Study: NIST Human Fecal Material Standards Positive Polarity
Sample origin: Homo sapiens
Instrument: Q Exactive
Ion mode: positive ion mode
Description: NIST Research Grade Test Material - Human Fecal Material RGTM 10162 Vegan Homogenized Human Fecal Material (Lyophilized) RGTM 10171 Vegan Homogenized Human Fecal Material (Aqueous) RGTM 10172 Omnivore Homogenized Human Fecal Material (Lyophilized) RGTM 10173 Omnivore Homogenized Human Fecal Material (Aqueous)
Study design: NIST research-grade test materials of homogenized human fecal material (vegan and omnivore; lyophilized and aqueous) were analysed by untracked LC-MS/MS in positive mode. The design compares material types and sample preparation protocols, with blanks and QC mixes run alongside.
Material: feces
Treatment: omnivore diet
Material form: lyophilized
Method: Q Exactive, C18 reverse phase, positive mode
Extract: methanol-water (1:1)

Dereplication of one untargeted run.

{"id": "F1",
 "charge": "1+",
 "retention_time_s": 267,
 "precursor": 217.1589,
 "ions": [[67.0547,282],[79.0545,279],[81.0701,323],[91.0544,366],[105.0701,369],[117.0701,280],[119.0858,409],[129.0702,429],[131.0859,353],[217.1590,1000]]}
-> Composition C15H21O+; not identified further.
Assigned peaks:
- m/z 67.0547 C5H7+
- m/z 79.0545 C6H7+
- m/z 81.0701 C6H9+
- m/z 91.0544 C7H7+
- m/z 105.0701 C8H9+
- m/z 117.0701 C9H9+
- m/z 119.0858 C9H11+ loss of C6H10O
- m/z 129.0702 C10H9+ loss of C5H12O
- m/z 131.0859 C10H11+ loss of C5H10O
- m/z 217.1590 precursor

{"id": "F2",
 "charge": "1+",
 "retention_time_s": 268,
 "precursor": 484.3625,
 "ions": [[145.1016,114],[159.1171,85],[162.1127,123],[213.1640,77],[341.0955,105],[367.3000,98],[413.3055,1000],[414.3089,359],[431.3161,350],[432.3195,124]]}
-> Likely formula C27H46O6 ([M+NH4]+, ion C27H50NO6+). Class: Steroids and steroid derivatives.
Possible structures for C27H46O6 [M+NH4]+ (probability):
- CC(CCC(O)C(C)C(=O)O)C1CCC2C3C(O)CC4CC(O)CCC4(C)C3CC(O)C12C 13%
- CC(CCCC(C)(O)C(=O)O)C1CCC2C3C(O)CC4CC(O)CCC4(C)C3CC(O)C12C 11%
- CC(CCC(O)C(C)C(=O)O)C1C(O)CC2C3C(O)CC4CC(O)CCC4(C)C3CCC21C 3%
- other 73%
Assigned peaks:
- m/z 145.1016 C11H13+
- m/z 159.1171 C12H15+
- m/z 162.1127 C7H16NO3+
- m/z 213.1640 C16H21+
- m/z 367.3000 C26H39O+
- m/z 413.3055 C27H41O3+ loss of H9NO3
- m/z 431.3161 C27H43O4+ loss of 2 H2O + NH3

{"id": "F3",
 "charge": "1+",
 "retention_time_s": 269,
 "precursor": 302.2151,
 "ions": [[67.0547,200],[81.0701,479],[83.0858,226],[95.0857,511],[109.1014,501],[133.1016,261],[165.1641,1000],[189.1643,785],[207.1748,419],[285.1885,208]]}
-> Best ion formula, uncertain: C16H32NO2S+.
Assigned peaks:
- m/z 67.0547 C5H7+
- m/z 81.0701 C6H9+
- m/z 83.0858 C6H11+
- m/z 95.0857 C7H11+
- m/z 109.1014 C8H13+
- m/z 133.1016 C10H13+
- m/z 165.1641 C12H21+
- m/z 189.1643 C14H21+
- m/z 207.1748 C14H23O+ loss of C2H9NOS
- m/z 285.1885 C16H29O2S+ loss of NH3

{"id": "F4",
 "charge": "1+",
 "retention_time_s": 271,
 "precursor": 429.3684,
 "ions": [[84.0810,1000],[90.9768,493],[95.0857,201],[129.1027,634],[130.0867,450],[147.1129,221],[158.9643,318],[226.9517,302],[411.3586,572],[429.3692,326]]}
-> Likely formula C24H48N2O4 ([M+H]+, ion C24H49N2O4+).
Possible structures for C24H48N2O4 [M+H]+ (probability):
- 6-amino-2-(12-hydroxyoctadecanoylamino)hexanoic acid, CCCCCCC(O)CCCCCCCCCCC(=O)NC(CCCCN)C(=O)O 45%
- CCCCCCCCCCCCCCCC(O)CC(=O)NC(CCCCN)C(=O)O (in silico) 6%
- other 49%
Assigned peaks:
- m/z 84.0810 C5H10N+
- m/z 95.0857 C7H11+
- m/z 129.1027 C6H13N2O+
- m/z 130.0867 C6H12NO2+
- m/z 147.1129 C6H15N2O2+
- m/z 411.3586 C24H47N2O3+ loss of H2O
- m/z 429.3692 precursor

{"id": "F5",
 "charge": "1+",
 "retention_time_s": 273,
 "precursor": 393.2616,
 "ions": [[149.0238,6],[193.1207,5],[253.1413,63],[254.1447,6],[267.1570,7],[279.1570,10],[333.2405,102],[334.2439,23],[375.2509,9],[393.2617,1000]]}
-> Likely formula C21H38O5 ([M+Na]+, ion C21H38NaO5+).
Assigned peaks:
- m/z 193.1207 C10H18NaO2+
- m/z 253.1413 C12H22NaO4+
- m/z 267.1570 C13H24NaO4+
- m/z 279.1570 C14H24NaO4+
- m/z 333.2405 C19H34NaO3+ loss of C2H4O2
- m/z 375.2509 C21H36NaO4+ loss of H2O
- m/z 393.2617 precursor

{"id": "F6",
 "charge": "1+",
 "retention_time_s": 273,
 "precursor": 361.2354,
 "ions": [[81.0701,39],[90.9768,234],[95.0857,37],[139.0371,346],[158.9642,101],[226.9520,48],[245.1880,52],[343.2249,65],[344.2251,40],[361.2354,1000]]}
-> Likely formula C20H34O4 ([M+Na]+, ion C20H34NaO4+).
Assigned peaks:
- m/z 81.0701 C6H9+
- m/z 95.0857 C7H11+
- m/z 139.0371 C5H8NaO3+
- m/z 245.1880 C15H26NaO+
- m/z 343.2249 C20H32NaO3+ loss of H2O
- m/z 361.2354 precursor

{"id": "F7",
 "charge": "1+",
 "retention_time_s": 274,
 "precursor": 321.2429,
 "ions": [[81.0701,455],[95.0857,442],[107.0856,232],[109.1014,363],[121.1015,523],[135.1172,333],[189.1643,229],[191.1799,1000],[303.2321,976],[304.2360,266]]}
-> Level 3: related to the [M+H]+ ion of Sclareolide, CC1(C)CCCC2(C)C1CCC1(C)OC(=O)CC12, with +C4H6O (+70.0419 Da). (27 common, 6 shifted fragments) So [M+H]+ of C20H32O3. The formula is firmer than the structure.
Assigned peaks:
- m/z 81.0701 C6H9+
- m/z 95.0857 C7H11+
- m/z 107.0856 C8H11+
- m/z 109.1014 C8H13+
- m/z 121.1015 C9H13+
- m/z 135.1172 C10H15+
- m/z 189.1643 C14H21+
- m/z 191.1799 C14H23+
- m/z 303.2321 C20H31O2+ loss of H2O

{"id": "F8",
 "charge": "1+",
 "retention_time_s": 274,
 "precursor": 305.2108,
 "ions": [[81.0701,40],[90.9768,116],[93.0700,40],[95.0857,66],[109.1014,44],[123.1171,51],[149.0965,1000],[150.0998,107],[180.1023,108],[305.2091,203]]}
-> Likely formula C19H28O3 ([M+H]+, ion C19H29O3+).
Possible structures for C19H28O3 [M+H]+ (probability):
- Cc1cc(C)c2c(c1C)OC(C)(CCCC(C)C(=O)O)CC2 (in silico) 15%
- other 85%
Assigned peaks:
- m/z 93.0700 C7H9+
- m/z 95.0857 C7H11+
- m/z 109.1014 C8H13+
- m/z 123.1171 C9H15+
- m/z 149.0965 C10H13O+
- m/z 305.2091 precursor

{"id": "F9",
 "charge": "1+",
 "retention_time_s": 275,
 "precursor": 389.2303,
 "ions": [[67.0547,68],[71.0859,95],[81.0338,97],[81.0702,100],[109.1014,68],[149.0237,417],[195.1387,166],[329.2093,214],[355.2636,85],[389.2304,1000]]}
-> Likely formula C21H34O5 ([M+Na]+, ion C21H34NaO5+).
Assigned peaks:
- m/z 67.0547 C5H7+
- m/z 71.0859 C5H11+
- m/z 81.0338 C5H5O+
- m/z 81.0702 C6H9+
- m/z 109.1014 C8H13+
- m/z 149.0237 C8H5O3+
- m/z 195.1387 C12H19O2+
- m/z 329.2093 C19H30NaO3+ loss of C2H4O2
- m/z 389.2304 precursor

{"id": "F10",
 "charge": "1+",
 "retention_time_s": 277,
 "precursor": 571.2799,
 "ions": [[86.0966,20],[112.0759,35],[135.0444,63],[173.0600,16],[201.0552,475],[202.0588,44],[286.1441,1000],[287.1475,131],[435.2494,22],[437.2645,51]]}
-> Composition C34H39N2O6+; not identified further. Class: Benzodioxoles.
Assigned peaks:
- m/z 135.0444 C8H7O2+
- m/z 201.0552 C12H9O3+
- m/z 286.1441 C17H20NO3+

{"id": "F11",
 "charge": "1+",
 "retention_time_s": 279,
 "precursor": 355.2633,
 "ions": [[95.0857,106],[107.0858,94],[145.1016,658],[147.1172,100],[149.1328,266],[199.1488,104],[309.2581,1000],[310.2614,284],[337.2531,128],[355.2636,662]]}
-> Composition C24H35O2+; not identified further. Class: Steroids and steroid derivatives. May be an in-source fragment.
Assigned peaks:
- m/z 95.0857 C7H11+
- m/z 107.0858 C8H11+
- m/z 145.1016 C11H13+
- m/z 147.1172 C11H15+
- m/z 149.1328 C11H17+
- m/z 199.1488 C15H19+
- m/z 309.2581 C23H33+ loss of CH2O2
- m/z 337.2531 C24H33O+ loss of H2O
- m/z 355.2636 precursor

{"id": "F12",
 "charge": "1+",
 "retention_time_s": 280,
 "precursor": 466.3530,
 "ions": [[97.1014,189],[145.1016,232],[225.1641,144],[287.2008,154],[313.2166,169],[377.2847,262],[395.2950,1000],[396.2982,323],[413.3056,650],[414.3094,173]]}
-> Likely formula C27H44O5 ([M+NH4]+, ion C27H48NO5+).
Possible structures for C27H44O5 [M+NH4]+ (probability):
- 3alpha,12alpha-Dihydroxy-7-oxo-5beta-cholestan-26-oic acid, CC(CCCC(C)C1CCC2C3C(=O)CC4CC(O)CCC4(C)C3CC(O)C12C)C(=O)O 15%
- CC1(C)CCC(C(C)(O)C2CCC3(O)C4=CCC5CC(O)C(O)CC5(C)C4CCC23C)O1 4%
- other 81%
Assigned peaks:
- m/z 97.1014 C7H13+
- m/z 145.1016 C11H13+
- m/z 225.1641 C17H21+
- m/z 377.2847 C27H37O+ loss of H11NO4
- m/z 395.2950 C27H39O2+ loss of H9NO3
- m/z 413.3056 C27H41O3+ loss of 2 H2O + NH3

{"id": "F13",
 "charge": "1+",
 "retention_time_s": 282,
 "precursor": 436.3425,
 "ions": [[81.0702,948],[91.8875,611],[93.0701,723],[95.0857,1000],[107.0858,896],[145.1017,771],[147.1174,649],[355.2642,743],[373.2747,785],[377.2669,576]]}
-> Likely formula C26H42O4 ([M+NH4]+, ion C26H46NO4+).
Possible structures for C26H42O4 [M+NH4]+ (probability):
- Maxacalcitol, C=C1C(=CC=C2CCCC3(C)C2CCC3C(C)OCCC(C)(C)O)CC(O)CC1O 28%
- CC=C1C(O)C2C(CCC3(C)C(C(C)CCC(=O)O)CCC23)C2(C)CCC(O)CC12 8%
- CC(=O)OC1CCC2(C)C(CCC3C2CCC2(C)C(C(C)CCC(=O)O)CCC32)C1 3%
- other 61%
Assigned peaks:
- m/z 81.0702 C6H9+
- m/z 93.0701 C7H9+
- m/z 95.0857 C7H11+
- m/z 107.0858 C8H11+
- m/z 145.1017 C11H13+
- m/z 147.1174 C11H15+
- m/z 355.2642 C24H35O2+ loss of C2H11NO2
- m/z 373.2747 C24H37O3+ loss of C2H9NO

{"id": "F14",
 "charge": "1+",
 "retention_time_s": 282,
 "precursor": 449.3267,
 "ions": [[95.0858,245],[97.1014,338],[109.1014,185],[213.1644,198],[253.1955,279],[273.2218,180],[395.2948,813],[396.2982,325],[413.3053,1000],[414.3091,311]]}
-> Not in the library, but it fragments like trihydroxycholestanoic acid (CC(CCCC(C)C1CCC2C3C(O)CC4CC(O)CCC4(C)C3CC(O)C12C)C(=O)O) offset by -2.0157 = -H2. (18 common, 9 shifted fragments) So [M+H]+ of C27H44O5. Treat the relationship as a lead only.
Assigned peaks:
- m/z 95.0858 C7H11+
- m/z 97.1014 C7H13+
- m/z 109.1014 C8H13+
- m/z 213.1644 C16H21+
- m/z 395.2948 C27H39O2+ loss of 3 H2O
- m/z 413.3053 C27H41O3+ loss of 2 H2O

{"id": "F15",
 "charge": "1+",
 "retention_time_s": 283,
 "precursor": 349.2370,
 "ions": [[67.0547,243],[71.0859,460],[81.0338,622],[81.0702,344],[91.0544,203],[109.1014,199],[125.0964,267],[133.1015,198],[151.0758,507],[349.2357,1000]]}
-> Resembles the [M+H-H2O]+ spectrum of FA 18:3;O2 (m/z 293.2111); the precursor differs by +C3H4O. (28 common, 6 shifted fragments) Ion formula C21H33O4+. The scaffold is a hypothesis.
Assigned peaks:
- m/z 67.0547 C5H7+
- m/z 71.0859 C5H11+
- m/z 81.0338 C5H5O+
- m/z 81.0702 C6H9+
- m/z 91.0544 C7H7+
- m/z 109.1014 C8H13+
- m/z 125.0964 C8H13O+
- m/z 133.1015 C10H13+
- m/z 151.0758 C9H11O2+
- m/z 349.2357 precursor

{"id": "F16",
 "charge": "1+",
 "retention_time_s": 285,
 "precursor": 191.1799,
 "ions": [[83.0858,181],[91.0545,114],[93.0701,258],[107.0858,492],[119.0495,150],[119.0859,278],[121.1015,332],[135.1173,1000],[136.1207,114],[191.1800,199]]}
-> Composition C14H23+; not identified further. May be an in-source fragment.
Assigned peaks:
- m/z 83.0858 C6H11+
- m/z 91.0545 C7H7+
- m/z 93.0701 C7H9+ loss of C7H14
- m/z 107.0858 C8H11+ loss of C6H12
- m/z 119.0859 C9H11+ loss of C5H12
- m/z 121.1015 C9H13+ loss of C5H10
- m/z 135.1173 C10H15+ loss of C4H8
- m/z 191.1800 precursor

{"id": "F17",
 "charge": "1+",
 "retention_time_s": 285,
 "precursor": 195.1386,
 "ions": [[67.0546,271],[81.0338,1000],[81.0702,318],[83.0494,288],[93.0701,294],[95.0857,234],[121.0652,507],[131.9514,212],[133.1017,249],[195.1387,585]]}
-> Composition C12H19O2+; not identified further.
Assigned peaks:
- m/z 67.0546 C5H7+
- m/z 81.0338 C5H5O+
- m/z 81.0702 C6H9+
- m/z 83.0494 C5H7O+
- m/z 93.0701 C7H9+
- m/z 95.0857 C7H11+
- m/z 121.0652 C8H9O+ loss of C4H10O
- m/z 133.1017 C10H13+ loss of C2H6O2
- m/z 195.1387 precursor

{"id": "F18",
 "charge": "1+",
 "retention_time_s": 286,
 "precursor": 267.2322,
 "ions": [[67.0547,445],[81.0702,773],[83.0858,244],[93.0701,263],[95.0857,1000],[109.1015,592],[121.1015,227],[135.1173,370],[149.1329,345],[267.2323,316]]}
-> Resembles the [M+H-H2O]+ spectrum of FA 18:2;O (m/z 279.2319); the precursor differs by -C. 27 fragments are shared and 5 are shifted. Ion formula C17H31O2+. The link is tentative.
Assigned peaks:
- m/z 67.0547 C5H7+
- m/z 81.0702 C6H9+
- m/z 83.0858 C6H11+
- m/z 93.0701 C7H9+
- m/z 95.0857 C7H11+
- m/z 109.1015 C8H13+
- m/z 121.1015 C9H13+
- m/z 135.1173 C10H15+
- m/z 149.1329 C11H17+
- m/z 267.2323 precursor

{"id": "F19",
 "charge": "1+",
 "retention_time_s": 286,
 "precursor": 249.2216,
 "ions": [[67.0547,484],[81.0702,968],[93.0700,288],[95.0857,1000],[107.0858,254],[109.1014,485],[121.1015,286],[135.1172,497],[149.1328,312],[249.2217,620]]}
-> Composition C17H29O+; not identified further.
Assigned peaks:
- m/z 67.0547 C5H7+
- m/z 81.0702 C6H9+
- m/z 93.0700 C7H9+
- m/z 95.0857 C7H11+
- m/z 107.0858 C8H11+
- m/z 109.1014 C8H13+
- m/z 121.1015 C9H13+
- m/z 135.1172 C10H15+
- m/z 149.1328 C11H17+
- m/z 249.2217 precursor

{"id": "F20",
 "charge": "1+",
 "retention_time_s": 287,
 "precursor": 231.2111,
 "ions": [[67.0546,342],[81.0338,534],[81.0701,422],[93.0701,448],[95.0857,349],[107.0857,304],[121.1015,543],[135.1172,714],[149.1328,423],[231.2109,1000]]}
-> Composition C17H27+; not identified further.
Possible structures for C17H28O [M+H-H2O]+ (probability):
- OC1(C2CCC3CCCCC3C2)C2CCCCC21 11%
- 8-(cyclohepten-1-yl)spiro[4.5]decan-8-ol, OC1(C2=CCCCCC2)CCC2(CCCC2)CC1 5%
- di(cycloocten-1-yl)methanol, OC(C1=CCCCCCC1)C1=CCCCCCC1 4%
- other 80%
Assigned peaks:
- m/z 67.0546 C5H7+
- m/z 81.0701 C6H9+
- m/z 93.0701 C7H9+
- m/z 95.0857 C7H11+
- m/z 107.0857 C8H11+
- m/z 121.1015 C9H13+
- m/z 135.1172 C10H15+ loss of C7H12
- m/z 149.1328 C11H17+ loss of C6H10
- m/z 231.2109 precursor

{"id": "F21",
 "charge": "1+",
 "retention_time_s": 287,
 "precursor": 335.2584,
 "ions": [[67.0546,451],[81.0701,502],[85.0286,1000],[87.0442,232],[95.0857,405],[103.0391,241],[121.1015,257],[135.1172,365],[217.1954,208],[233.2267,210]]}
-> Composition C21H35O3+; not identified further.
Assigned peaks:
- m/z 67.0546 C5H7+
- m/z 81.0701 C6H9+
- m/z 85.0286 C4H5O2+
- m/z 87.0442 C4H7O2+
- m/z 95.0857 C7H11+
- m/z 103.0391 C4H7O3+
- m/z 121.1015 C9H13+
- m/z 135.1172 C10H15+
- m/z 217.1954 C16H25+
- m/z 233.2267 C17H29+

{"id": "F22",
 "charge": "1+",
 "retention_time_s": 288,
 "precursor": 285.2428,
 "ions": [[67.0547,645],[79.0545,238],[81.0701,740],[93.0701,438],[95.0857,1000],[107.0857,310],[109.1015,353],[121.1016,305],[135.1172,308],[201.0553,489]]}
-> Composition C17H33O3+; not identified further.
Assigned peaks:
- m/z 67.0547 C5H7+
- m/z 79.0545 C6H7+
- m/z 81.0701 C6H9+
- m/z 93.0701 C7H9+
- m/z 95.0857 C7H11+
- m/z 107.0857 C8H11+
- m/z 109.1015 C8H13+
- m/z 121.1016 C9H13+
- m/z 135.1172 C10H15+

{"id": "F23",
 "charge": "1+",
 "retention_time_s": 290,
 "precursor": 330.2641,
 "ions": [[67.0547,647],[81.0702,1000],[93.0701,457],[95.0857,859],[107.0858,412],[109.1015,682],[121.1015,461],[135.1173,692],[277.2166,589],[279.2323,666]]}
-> Composition C18H36NO4+; not identified further.
Assigned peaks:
- m/z 67.0547 C5H7+
- m/z 81.0702 C6H9+
- m/z 93.0701 C7H9+
- m/z 95.0857 C7H11+
- m/z 107.0858 C8H11+
- m/z 109.1015 C8H13+
- m/z 121.1015 C9H13+
- m/z 135.1173 C10H15+
- m/z 277.2166 C18H29O2+ loss of 2 H2O + NH3

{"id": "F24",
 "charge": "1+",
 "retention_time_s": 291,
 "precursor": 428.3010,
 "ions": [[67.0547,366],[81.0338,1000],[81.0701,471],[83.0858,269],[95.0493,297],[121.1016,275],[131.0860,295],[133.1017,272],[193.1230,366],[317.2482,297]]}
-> Best ion formula, uncertain: C23H42NO6+.
Assigned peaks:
- m/z 67.0547 C5H7+
- m/z 81.0338 C5H5O+
- m/z 81.0701 C6H9+
- m/z 83.0858 C6H11+
- m/z 95.0493 C6H7O+
- m/z 121.1016 C9H13+
- m/z 131.0860 C10H11+
- m/z 133.1017 C10H13+
- m/z 193.1230 C12H17O2+
- m/z 317.2482 C21H33O2+

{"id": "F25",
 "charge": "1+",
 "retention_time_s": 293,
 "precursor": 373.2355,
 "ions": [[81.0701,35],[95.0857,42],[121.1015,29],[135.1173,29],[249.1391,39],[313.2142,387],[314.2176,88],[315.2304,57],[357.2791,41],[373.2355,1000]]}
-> Likely formula C21H34O4 ([M+Na]+, ion C21H34NaO4+).
Assigned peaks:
- m/z 81.0701 C6H9+
- m/z 95.0857 C7H11+
- m/z 121.1015 C9H13+
- m/z 135.1173 C10H15+
- m/z 313.2142 C19H30NaO2+ loss of C2H4O2
- m/z 315.2304 C19H32NaO2+ loss of C2H2O2
- m/z 373.2355 precursor

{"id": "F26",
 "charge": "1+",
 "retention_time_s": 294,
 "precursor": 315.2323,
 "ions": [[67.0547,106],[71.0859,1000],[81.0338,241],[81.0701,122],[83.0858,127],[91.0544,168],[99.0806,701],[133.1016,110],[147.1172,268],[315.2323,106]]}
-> Composition C21H31O2+; not identified further.
Assigned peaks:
- m/z 67.0547 C5H7+
- m/z 71.0859 C5H11+
- m/z 81.0338 C5H5O+
- m/z 81.0701 C6H9+
- m/z 83.0858 C6H11+
- m/z 91.0544 C7H7+
- m/z 99.0806 C6H11O+
- m/z 133.1016 C10H13+
- m/z 147.1172 C11H15+
- m/z 315.2323 precursor

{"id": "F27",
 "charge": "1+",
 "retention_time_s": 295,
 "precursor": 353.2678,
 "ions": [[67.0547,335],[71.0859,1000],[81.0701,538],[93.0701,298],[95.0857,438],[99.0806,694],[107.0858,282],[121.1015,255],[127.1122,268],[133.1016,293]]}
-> Composition C21H37O4+; not identified further.
Assigned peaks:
- m/z 67.0547 C5H7+
- m/z 71.0859 C5H11+
- m/z 81.0701 C6H9+
- m/z 93.0701 C7H9+
- m/z 95.0857 C7H11+
- m/z 99.0806 C6H11O+
- m/z 107.0858 C8H11+
- m/z 121.1015 C9H13+
- m/z 127.1122 C8H15O+
- m/z 133.1016 C10H13+

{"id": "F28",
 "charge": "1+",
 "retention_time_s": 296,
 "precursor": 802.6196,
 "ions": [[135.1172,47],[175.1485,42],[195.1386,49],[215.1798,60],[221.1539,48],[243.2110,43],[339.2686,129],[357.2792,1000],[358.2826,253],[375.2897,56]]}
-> Composition C48H84NO8+; not identified further. Another ion of the same compound would help confirm this.
Assigned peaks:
- m/z 135.1172 C10H15+
- m/z 175.1485 C13H19+
- m/z 195.1386 C12H19O2+
- m/z 215.1798 C16H23+
- m/z 221.1539 C14H21O2+
- m/z 243.2110 C18H27+
- m/z 339.2686 C24H35O+
- m/z 357.2792 C24H37O2+
- m/z 375.2897 C24H39O3+

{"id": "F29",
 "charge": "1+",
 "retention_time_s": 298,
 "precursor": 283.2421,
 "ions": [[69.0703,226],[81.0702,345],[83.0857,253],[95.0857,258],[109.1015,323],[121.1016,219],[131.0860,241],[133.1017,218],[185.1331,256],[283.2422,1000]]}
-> Composition C21H31+; not identified further.
Assigned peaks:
- m/z 69.0703 C5H9+
- m/z 81.0702 C6H9+
- m/z 83.0857 C6H11+
- m/z 95.0857 C7H11+
- m/z 109.1015 C8H13+
- m/z 121.1016 C9H13+
- m/z 131.0860 C10H11+
- m/z 133.1017 C10H13+
- m/z 185.1331 C14H17+ loss of C7H14
- m/z 283.2422 precursor

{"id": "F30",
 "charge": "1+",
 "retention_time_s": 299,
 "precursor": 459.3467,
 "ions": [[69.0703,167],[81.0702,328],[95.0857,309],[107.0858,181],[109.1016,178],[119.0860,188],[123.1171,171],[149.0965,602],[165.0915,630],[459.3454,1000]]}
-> Composition C29H47O4+; not identified further.
Assigned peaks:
- m/z 69.0703 C5H9+
- m/z 81.0702 C6H9+
- m/z 95.0857 C7H11+
- m/z 107.0858 C8H11+
- m/z 109.1016 C8H13+
- m/z 119.0860 C9H11+
- m/z 123.1171 C9H15+
- m/z 149.0965 C10H13O+
- m/z 165.0915 C10H13O2+
- m/z 459.3454 precursor

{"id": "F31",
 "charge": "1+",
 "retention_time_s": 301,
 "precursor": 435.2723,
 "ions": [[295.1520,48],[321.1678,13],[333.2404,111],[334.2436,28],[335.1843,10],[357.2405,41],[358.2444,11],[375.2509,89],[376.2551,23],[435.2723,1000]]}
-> Likely formula C23H40O6 ([M+Na]+, ion C23H40NaO6+).
Assigned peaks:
- m/z 295.1520 C14H24NaO5+
- m/z 321.1678 C16H26NaO5+
- m/z 333.2404 C19H34NaO3+
- m/z 335.1843 C17H28NaO5+
- m/z 357.2405 C21H34NaO3+ loss of C2H6O3
- m/z 375.2509 C21H36NaO4+ loss of C2H4O2
- m/z 435.2723 precursor

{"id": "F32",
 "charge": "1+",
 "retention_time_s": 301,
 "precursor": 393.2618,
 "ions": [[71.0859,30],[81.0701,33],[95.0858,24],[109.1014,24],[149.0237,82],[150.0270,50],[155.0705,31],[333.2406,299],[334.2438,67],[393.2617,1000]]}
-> Likely formula C21H38O5 ([M+Na]+, ion C21H38NaO5+).
Assigned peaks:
- m/z 71.0859 C5H11+
- m/z 81.0701 C6H9+
- m/z 95.0858 C7H11+
- m/z 109.1014 C8H13+
- m/z 155.0705 C8H11O3+
- m/z 333.2406 C19H34NaO3+ loss of C2H4O2
- m/z 393.2617 precursor

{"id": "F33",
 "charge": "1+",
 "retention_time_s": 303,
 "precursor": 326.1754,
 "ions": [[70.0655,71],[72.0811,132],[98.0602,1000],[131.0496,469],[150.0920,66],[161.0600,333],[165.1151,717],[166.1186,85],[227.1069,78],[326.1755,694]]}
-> Composition C20H24NO3+; not identified further. Class: Benzodioxoles.
Assigned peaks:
- m/z 70.0655 C4H8N+
- m/z 72.0811 C4H10N+
- m/z 98.0602 C5H8NO+
- m/z 131.0496 C9H7O+
- m/z 150.0920 C9H12NO+
- m/z 161.0600 C10H9O2+
- m/z 165.1151 C10H15NO+•
- m/z 227.1069 C15H15O2+ loss of C5H9NO
- m/z 326.1755 precursor

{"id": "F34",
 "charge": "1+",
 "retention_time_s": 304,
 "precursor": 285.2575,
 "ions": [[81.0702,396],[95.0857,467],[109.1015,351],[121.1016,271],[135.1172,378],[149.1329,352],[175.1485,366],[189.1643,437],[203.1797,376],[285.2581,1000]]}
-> Composition C21H33+; not identified further. Class: Steroids and steroid derivatives.
Possible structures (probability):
- pregnanediol, CC(O)C1CCC2C3CCC4CC(O)CCC4(C)C3CCC12C as [M+H-2H2O]+ 45%
- 5alpha-pregnene-3beta-ol, C=CC1CCC2C3CCC4CC(O)CCC4(C)C3CCC12C as [M+H-H2O]+ 4%
- other 51%
Assigned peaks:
- m/z 81.0702 C6H9+
- m/z 95.0857 C7H11+
- m/z 109.1015 C8H13+
- m/z 121.1016 C9H13+
- m/z 135.1172 C10H15+
- m/z 149.1329 C11H17+
- m/z 175.1485 C13H19+
- m/z 189.1643 C14H21+ loss of C7H12
- m/z 203.1797 C15H23+ loss of C6H10
- m/z 285.2581 precursor

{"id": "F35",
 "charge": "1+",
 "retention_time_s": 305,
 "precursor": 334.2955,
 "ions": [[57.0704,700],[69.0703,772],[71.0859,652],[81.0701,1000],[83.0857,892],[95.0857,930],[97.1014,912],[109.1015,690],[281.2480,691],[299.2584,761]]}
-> C18H36O4, [M+NH4]+: 9,10-Dihydroxystearic acid or an isomer (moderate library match). CCCCCCCCC(O)C(O)CCCCCCCC(=O)O Chain, branch and double-bond positions are not determined.
Assigned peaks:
- m/z 57.0704 C4H9+
- m/z 69.0703 C5H9+
- m/z 71.0859 C5H11+
- m/z 81.0701 C6H9+
- m/z 83.0857 C6H11+
- m/z 95.0857 C7H11+
- m/z 97.1014 C7H13+
- m/z 109.1015 C8H13+
- m/z 281.2480 C18H33O2+ loss of 2 H2O + NH3
- m/z 299.2584 C18H35O3+ loss of H2O + NH3

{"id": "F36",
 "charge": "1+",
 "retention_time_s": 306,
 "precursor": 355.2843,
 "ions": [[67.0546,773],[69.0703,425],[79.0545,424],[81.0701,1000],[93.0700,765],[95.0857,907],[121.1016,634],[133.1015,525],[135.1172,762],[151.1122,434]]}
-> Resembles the [M+H]+ spectrum of FA 20:3;O2 (m/z 339.2530); the precursor differs by +CH4. (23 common, 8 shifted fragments) Formula C21H38O4, [M+H]+. Treat the relationship as a lead only.
Assigned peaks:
- m/z 67.0546 C5H7+
- m/z 69.0703 C5H9+
- m/z 79.0545 C6H7+
- m/z 81.0701 C6H9+
- m/z 93.0700 C7H9+
- m/z 95.0857 C7H11+
- m/z 121.1016 C9H13+
- m/z 133.1015 C10H13+
- m/z 135.1172 C10H15+
- m/z 151.1122 C10H15O+

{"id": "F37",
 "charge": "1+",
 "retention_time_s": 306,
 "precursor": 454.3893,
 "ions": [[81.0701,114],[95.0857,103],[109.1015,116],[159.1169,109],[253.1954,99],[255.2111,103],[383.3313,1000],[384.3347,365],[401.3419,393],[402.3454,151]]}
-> [M+NH4]+ of C27H48O4: 5beta-cholestane-3alpha,7alpha,12alpha,26-tetrol, CC(CO)CCCC(C)C1CCC2C3C(O)CC4CC(O)CCC4(C)C3CC(O)C12C, or an isomer much like it. Class: Steroids and steroid derivatives.
Possible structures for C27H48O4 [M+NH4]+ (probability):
- 5beta-cholestane-3alpha,7alpha,12alpha,26-tetrol, CC(CO)CCCC(C)C1CCC2C3C(O)CC4CC(O)CCC4(C)C3CC(O)C12C 42%
- 5beta-Cholestane-3alpha,7alpha,12alpha,23-tetrol, CC(C)CC(O)CC(C)C1CCC2C3C(O)CC4CC(O)CCC4(C)C3CC(O)C12C 5%
- Cholestane-3,7,12,25-tetrol, CC(CCCC(C)(C)O)C1CCC2C3C(O)CC4CC(O)CCC4(C)C3CC(O)C12C 4%
- 5alpha-Cholestane-3alpha,7alpha,16alpha,26-tetrol, CC(CO)CCCC(C)C1C(O)CC2C3C(O)CC4CC(O)CCC4(C)C3CCC21C 4%
- 5beta-cholestane-3alpha,7alpha,12alpha,24-tetrol, CC(C)C(O)CCC(C)C1CCC2C3C(O)CC4CC(O)CCC4(C)C3CC(O)C12C 3%
- other 42%
Assigned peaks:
- m/z 81.0701 C6H9+
- m/z 95.0857 C7H11+
- m/z 109.1015 C8H13+
- m/z 159.1169 C12H15+
- m/z 383.3313 C27H43O+ loss of H9NO3
- m/z 401.3419 C27H45O2+ loss of 2 H2O + NH3

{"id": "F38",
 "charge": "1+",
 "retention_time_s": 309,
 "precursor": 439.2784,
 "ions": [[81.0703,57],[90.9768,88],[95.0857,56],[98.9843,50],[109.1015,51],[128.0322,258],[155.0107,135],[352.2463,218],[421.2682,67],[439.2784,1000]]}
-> Likely formula C21H40N2O6 ([M+Na]+, ion C21H40N2NaO6+).
Assigned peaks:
- m/z 81.0703 C6H9+
- m/z 95.0857 C7H11+
- m/z 109.1015 C8H13+
- m/z 128.0322 C3H7NNaO3+
- m/z 352.2463 C18H35NNaO4+ loss of C3H5NO2
- m/z 421.2682 C21H38N2NaO5+ loss of H2O
- m/z 439.2784 precursor
